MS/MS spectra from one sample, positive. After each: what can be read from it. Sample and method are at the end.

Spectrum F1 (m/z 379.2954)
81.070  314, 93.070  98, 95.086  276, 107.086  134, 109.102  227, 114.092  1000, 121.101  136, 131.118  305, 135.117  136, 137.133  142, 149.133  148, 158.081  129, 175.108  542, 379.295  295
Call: Ion C22H39N2O3+, likely [M+H]+ of C22H38N2O3; structure open. Estimated probability 0.91. Observed at 518 s.
Peak assignments: 81.070 C6H9+; 93.070 C7H9+; 95.086 C7H11+; 107.086 C8H11+; 109.102 C8H13+; 114.092 C6H12NO+; 121.101 C9H13+; 131.118 C6H15N2O+; 135.117 C10H15+; 137.133 C10H17+; 149.133 C11H17+; 158.081 C7H12NO3+; 175.108 C7H15N2O3+; 379.295 C22H39N2O3+ (precursor)

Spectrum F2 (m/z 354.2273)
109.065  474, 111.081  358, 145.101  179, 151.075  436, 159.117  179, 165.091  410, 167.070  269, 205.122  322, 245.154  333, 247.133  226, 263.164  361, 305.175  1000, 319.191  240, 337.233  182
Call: Composition C19H32NO5+; not identified further. Estimated probability 1.00. Observed at 517 s.
Peak assignments: 109.065 C7H9O+; 111.081 C7H11O+; 151.075 C9H11O2+; 159.117 C12H15+; 165.091 C10H13O2+; 167.070 C9H11O3+; 205.122 C13H17O2+; 245.154 C16H21O2+; 263.164 C16H23O3+; 305.175 C18H25O4+; 319.191 C19H27O4+

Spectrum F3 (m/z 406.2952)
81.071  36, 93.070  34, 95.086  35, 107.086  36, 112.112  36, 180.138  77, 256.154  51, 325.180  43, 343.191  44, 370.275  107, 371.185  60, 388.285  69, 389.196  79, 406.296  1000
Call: Composition C24H40NO4+; not identified further. Estimated probability 0.98. Observed at 510 s.
Peak assignments: 81.071 C6H9+; 93.070 C7H9+; 95.086 C7H11+; 107.086 C8H11+; 112.112 C7H14N+; 180.138 C11H18NO+; 256.154 C13H22NO4+; 370.275 C24H36NO2+; 388.285 C24H38NO3+; 406.296 C24H40NO4+ (precursor)

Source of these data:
Source given for the study: environmental samples
MS platform: Q Exactive
Preparation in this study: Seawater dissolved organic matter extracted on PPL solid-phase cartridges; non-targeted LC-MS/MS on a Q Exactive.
Extract: PPL solid-phase extraction
Material: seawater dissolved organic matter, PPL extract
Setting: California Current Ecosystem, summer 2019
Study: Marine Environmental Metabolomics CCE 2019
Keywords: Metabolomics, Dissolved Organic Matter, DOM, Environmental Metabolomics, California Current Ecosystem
